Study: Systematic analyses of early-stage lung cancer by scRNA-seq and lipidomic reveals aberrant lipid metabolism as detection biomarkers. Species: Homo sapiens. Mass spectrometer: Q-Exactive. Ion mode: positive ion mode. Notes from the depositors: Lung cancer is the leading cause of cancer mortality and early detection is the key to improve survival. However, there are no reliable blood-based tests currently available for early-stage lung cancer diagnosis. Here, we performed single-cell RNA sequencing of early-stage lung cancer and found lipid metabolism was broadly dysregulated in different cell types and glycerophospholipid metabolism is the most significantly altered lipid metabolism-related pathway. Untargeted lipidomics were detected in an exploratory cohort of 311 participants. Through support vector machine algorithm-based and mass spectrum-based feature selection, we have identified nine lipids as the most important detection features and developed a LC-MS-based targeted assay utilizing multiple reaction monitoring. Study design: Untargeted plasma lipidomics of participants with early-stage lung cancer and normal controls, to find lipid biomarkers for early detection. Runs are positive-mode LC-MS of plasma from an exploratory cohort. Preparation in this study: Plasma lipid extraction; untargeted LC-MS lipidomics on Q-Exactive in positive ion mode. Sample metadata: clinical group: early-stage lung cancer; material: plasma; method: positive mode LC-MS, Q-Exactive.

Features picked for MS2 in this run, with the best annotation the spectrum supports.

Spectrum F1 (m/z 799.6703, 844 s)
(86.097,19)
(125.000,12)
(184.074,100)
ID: Fragment formulas: 184.074 C5H15NO4P+, 86.097 C5H12N+. [M+H]+ of SM 41:2;O2, C46H91N2O6P (rule-based lipid annotation).

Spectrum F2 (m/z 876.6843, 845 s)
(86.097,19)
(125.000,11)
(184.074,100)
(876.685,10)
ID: Fragments: 184.074 C5H15NO4P+, 125.000 C2H6O4P+, 86.097 C5H12N+. [M+H]+ of PC O-44:6, C52H94NO7P (rule-based lipid annotation).

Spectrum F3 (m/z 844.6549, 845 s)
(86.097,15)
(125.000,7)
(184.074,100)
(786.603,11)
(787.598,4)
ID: Composition C49H92NNaO6P+; not identified further. This ion alone may not settle the call. Confidence 0.94.

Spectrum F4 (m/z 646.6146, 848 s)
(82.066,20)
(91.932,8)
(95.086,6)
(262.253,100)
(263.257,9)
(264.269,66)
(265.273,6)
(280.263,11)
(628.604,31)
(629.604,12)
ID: Fragment formulas: 628.604 C42H78NO2+, 264.269 C18H34N+, 262.253 C18H32N+. Likely formula C42H79NO3 ([M+H]+, ion C42H80NO3+). Likely class: Sphingolipids. Confidence 0.96.

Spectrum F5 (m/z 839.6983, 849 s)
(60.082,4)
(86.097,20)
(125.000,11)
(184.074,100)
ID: Assigned ions: 184.074 C5H15NO4P+, 125.000 C2H6O4P+, 86.097 C5H12N+. Likely formula C49H95N2O6P ([M+H]+, ion C49H96N2O6P+). Confidence 0.96.

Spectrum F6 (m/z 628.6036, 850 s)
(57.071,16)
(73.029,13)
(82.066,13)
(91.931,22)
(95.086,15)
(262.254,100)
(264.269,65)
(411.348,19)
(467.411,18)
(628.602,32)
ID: Peaks explained: 264.269 C18H34N+, 262.254 C18H32N+. Composition C42H78NO2+; not identified further. Confidence 0.97.

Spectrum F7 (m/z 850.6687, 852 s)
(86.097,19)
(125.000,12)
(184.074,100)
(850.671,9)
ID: Main product ions: 184.074 C5H15NO4P+, 125.000 C2H6O4P+, 86.097 C5H12N+. Level 3: PC O-42:5 | C50H92NO7P | [M+H]+.

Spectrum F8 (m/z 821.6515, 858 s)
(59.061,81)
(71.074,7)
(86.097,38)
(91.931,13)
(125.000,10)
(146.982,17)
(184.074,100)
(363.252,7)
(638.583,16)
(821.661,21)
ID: Composition C46H91N2NaO6P+; not identified further. Likely class: Sphingolipids. Confidence 0.94.

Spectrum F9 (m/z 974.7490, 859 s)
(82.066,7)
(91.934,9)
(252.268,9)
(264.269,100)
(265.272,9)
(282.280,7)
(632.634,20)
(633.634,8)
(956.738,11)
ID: Assigned ions: 956.738 C54H102NO12+, 632.634 C42H82NO2+, 264.269 C18H34N+, 252.268 C17H34N+. Likely formula C54H103NO13 ([M+H]+, ion C54H104NO13+). Likely class: Sphingolipids. Confidence 0.99.

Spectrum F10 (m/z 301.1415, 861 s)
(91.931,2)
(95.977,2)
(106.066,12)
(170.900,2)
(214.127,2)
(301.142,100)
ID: No annotation.

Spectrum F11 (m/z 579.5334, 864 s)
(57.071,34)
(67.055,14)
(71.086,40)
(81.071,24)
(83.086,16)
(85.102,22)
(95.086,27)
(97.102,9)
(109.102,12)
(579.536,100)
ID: Fragment formulas: 95.086 C7H11+, 85.102 C6H13+, 83.086 C6H11+, 81.071 C6H9+, 71.086 C5H11+, 57.071 C4H9+. Composition C37H71O4+; not identified further. Confidence 1.00.

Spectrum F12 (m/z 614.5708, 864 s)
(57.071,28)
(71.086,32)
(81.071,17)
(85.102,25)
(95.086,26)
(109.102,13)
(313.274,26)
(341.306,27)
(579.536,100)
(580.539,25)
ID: Assigned ions: 579.536 C37H71O4+, 71.086 C5H11+. Lipid: DG 16:0_18:0 (C37H72O5, [M+NH4]+).

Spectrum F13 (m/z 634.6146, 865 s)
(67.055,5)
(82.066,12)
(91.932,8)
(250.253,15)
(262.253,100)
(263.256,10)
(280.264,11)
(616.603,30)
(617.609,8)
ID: Main product ions: 616.603 C41H78NO2+, 262.253 C18H32N+, 250.253 C17H32N+, 82.066 C5H8N+. Likely formula C41H79NO3 ([M+H]+, ion C41H80NO3+). Confidence 1.00.

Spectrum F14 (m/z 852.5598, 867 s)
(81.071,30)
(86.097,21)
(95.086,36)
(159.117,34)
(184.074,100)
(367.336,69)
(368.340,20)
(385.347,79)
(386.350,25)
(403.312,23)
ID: Main product ions: 385.347 C27H45O+, 367.336 C27H43+, 184.074 C5H15NO4P+, 95.086 C7H11+. PC 42:11, C50H78NO8P, [M+H]+; phosphatidylcholine by its class-specific fragments.

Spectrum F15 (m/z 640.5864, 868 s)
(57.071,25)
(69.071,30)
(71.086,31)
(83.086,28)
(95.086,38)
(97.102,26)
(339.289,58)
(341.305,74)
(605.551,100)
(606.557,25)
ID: Peaks explained: 605.551 C39H73O4+, 341.305 C21H41O3+, 339.289 C21H39O3+, 95.086 C7H11+. Lipid: DG 18:0_18:1 (C39H74O5, [M+NH4]+). Chain lengths come from the fragments; sn-positions and double-bond positions are open.

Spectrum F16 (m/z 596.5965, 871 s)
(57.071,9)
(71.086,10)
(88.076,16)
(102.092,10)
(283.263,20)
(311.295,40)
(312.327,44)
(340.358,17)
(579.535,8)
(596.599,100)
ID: Peaks explained: 312.327 C20H42NO+, 311.295 C20H39O2+, 283.263 C18H35O2+. Composition C38H78NO3+; not identified further. Likely class: Fatty Acyls. Confidence 1.00.

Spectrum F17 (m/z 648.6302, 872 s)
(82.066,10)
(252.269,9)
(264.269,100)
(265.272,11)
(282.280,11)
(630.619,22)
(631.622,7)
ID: Assigned ions: 630.619 C42H80NO2+, 264.269 C18H34N+. Lipid: Cer 18:1;O2/24:1 (C42H81NO3, [M+H]+).

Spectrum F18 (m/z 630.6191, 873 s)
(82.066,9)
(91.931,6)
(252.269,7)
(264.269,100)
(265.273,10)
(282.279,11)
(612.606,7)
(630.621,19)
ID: Main product ions: 282.279 C18H36NO+, 264.269 C18H34N+, 82.066 C5H8N+. Composition C42H80NO2+; not identified further. Likely class: Sphingolipids. Confidence 1.00.

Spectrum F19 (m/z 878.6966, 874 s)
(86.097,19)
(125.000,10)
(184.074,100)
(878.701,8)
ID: Assigned ions: 184.074 C5H15NO4P+, 125.000 C2H6O4P+, 86.097 C5H12N+. Level 3: PC O-44:5 | C52H96NO7P | [M+H]+.

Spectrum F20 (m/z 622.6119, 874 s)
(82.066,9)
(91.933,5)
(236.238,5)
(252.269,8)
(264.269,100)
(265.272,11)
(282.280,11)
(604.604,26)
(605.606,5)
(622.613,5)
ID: Main product ions: 604.604 C40H78NO2+, 264.269 C18H34N+. ceramide; Cer 18:1;O2/22:0; C40H79NO3; [M+H]+. Double-bond positions are not determined.
